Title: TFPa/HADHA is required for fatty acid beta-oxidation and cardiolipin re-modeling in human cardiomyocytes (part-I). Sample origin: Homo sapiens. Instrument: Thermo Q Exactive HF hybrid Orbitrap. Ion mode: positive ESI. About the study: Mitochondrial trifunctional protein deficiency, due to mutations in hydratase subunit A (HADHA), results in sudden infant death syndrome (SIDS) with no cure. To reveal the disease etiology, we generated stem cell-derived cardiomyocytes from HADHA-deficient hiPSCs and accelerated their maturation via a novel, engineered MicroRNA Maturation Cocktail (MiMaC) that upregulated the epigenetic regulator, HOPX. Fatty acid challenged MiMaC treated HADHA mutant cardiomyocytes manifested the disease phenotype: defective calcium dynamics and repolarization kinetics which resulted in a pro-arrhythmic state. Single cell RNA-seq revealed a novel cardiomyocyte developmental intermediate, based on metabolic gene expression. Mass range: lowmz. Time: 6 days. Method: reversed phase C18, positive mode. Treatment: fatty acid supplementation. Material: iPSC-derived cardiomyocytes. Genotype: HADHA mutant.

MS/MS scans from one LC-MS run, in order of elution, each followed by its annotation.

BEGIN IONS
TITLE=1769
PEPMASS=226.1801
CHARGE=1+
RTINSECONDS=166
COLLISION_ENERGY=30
226.1798 605 precursor
209.1535 468 C13H21O2+ (NH3 lost)
191.1429 320 C13H19O+ (H2O + NH3 lost)
173.1325 999 C13H17+ (2 H2O + NH3 lost)
163.1482 430 C12H19+ (CH5NO2 lost)
149.1326 224 C11H17+ (C2H7NO2 lost)
147.1170 190 C11H15+ (C2H9NO2 lost)
131.0854 400 C10H11+ (C3H13NO2 lost)
121.1014 252 C9H13+ (C4H11NO2 lost)
111.0804 140 C7H11O+ (C6H13NO lost)
109.1012 135 C8H13+ (C5H11NO2 lost)
107.0855 550 C8H11+ (C5H13NO2 lost)
97.0648 148 C6H9O+ (C7H15NO lost)
95.0856 847 C7H11+ (C6H13NO2 lost)
93.0699 384 C7H9+ (C6H15NO2 lost)
83.0855 170 C6H11+ (C7H13NO2 lost)
81.0699 898 C6H9+ (C7H15NO2 lost)
79.0543 180 C6H7+ (C7H17NO2 lost)
END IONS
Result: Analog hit: Brassylic acid | O=C(O)CCCCCCCCCCCC(=O)O | [M+H-H2O]+ | delta -0.9840 | +HN -O. Ion formula C13H24NO2+. Likely change: O replaced by NH (such as acid to amide). The scaffold is a hypothesis.

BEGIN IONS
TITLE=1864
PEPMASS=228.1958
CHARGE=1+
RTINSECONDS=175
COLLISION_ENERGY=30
228.1957 222 precursor
211.1690 184 C13H23O2+ (NH3 lost)
193.1585 419 C13H21O+ (H2O + NH3 lost)
175.1481 749 C13H19+ (2 H2O + NH3 lost)
151.1483 129 C11H19+ (C2H7NO2 lost)
147.1166 125 C11H15+ (C2H11NO2 lost)
137.0959 84
133.1012 189 C10H13+ (C3H13NO2 lost)
123.1169 98 C9H15+ (C4H11NO2 lost)
119.0855 166 C9H11+ (C4H15NO2 lost)
111.0806 99 C7H11O+ (C6H15NO lost)
109.1012 680 C8H13+ (C5H13NO2 lost)
97.1012 336 C7H13+ (C6H13NO2 lost)
97.0648 106 C6H9O+ (C7H17NO lost)
95.0855 999 C7H11+ (C6H15NO2 lost)
93.0699 97 C7H9+ (C6H17NO2 lost)
83.0855 421 C6H11+ (C7H15NO2 lost)
81.0699 447 C6H9+ (C7H17NO2 lost)
END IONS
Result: Ion formula C13H26NO2+; adduct and structure open. Class: Fatty Acyls.

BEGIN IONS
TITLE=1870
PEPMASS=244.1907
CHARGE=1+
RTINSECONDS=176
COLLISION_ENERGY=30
244.1905 232 precursor
226.1806 149 C13H24NO2+ (H2O lost)
198.1846 134 C12H24NO+ (CH2O2 lost)
181.1584 834 C12H21O+ (CH5NO2 lost)
163.1479 999 C12H19+ (CH7NO3 lost)
125.0959 77 C8H13O+ (C5H13NO2 lost)
123.1169 66 C9H15+ (C4H11NO3 lost)
121.1012 311 C9H13+ (C4H13NO3 lost)
111.1168 122 C8H15+ (C5H11NO3 lost)
111.0805 130 C7H11O+ (C6H15NO2 lost)
107.0855 250 C8H11+ (C5H15NO3 lost)
97.1011 609 C7H13+ (C6H13NO3 lost)
97.0648 80 C6H9O+ (C7H17NO2 lost)
95.0855 255 C7H11+ (C6H15NO3 lost)
93.0697 102 C7H9+ (C6H17NO3 lost)
83.0855 586 C6H11+ (C7H15NO3 lost)
81.0699 418 C6H9+ (C7H17NO3 lost)
71.0858 76 C5H11+ (C8H15NO3 lost)
END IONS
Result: Ion formula C13H26NO3+; adduct and structure open.

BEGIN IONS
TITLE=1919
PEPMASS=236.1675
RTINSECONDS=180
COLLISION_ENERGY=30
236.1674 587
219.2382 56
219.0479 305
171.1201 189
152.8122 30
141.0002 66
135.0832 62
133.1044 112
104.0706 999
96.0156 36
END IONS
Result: Unassigned.

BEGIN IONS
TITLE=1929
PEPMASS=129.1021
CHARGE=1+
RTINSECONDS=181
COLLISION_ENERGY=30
129.1022 999 precursor
112.0995 43
111.0915 197 C6H11N2+ (H2O lost)
78.9832 38
END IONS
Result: Ion formula C6H13N2O+; adduct and structure open.

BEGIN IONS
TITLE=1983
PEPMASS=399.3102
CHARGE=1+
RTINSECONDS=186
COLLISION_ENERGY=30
399.3096 54 precursor
381.2996 852 C23H41O4+ (H2O lost)
339.2888 301 C21H39O3+ (C2H4O2 lost)
265.2525 160 C18H33O+ (C5H10O4 lost)
247.2421 81 C18H31+ (C5H12O5 lost)
149.1320 52 C11H17+
135.1167 129 C10H15+
123.1167 44 C9H15+
121.1011 138 C9H13+
117.0545 999 C5H9O3+
111.1167 57 C8H15+
109.1011 121 C8H13+
107.0854 51 C8H11+
97.1012 150 C7H13+
95.0855 199 C7H11+
93.0698 46 C7H9+
83.0855 187 C6H11+
81.0698 146 C6H9+
END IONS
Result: Ion formula probably C23H43O5+.

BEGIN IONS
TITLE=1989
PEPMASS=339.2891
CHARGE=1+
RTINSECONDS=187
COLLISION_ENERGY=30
339.2891 999 precursor
265.2525 64 C18H33O+ (C3H6O2 lost)
247.2419 35 C18H31+ (C3H8O3 lost)
149.1325 51 C11H17+ (C10H22O3 lost)
135.1167 90 C10H15+
123.1168 33 C9H15+
121.1012 107 C9H13+
111.1167 47 C8H15+
109.1012 98 C8H13+
107.0855 57 C8H11+
97.1012 133 C7H13+
95.0855 171 C7H11+
93.0699 61 C7H9+
85.1011 33 C6H13+
83.0855 187 C6H11+
81.0699 140 C6H9+
79.0542 32 C6H7+
71.0855 41 C5H11+
END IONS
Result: Ion formula C21H39O3+; adduct and structure open. May be an in-source fragment.

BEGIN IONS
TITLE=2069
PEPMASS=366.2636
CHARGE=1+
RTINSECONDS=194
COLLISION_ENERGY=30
244.9879 10
227.9027 11
88.1120 999 C5H14N+
88.0757 15
82.9448 11
80.9478 54
71.0854 50 C5H11+
END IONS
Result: Ion formula probably C21H36NO4+.
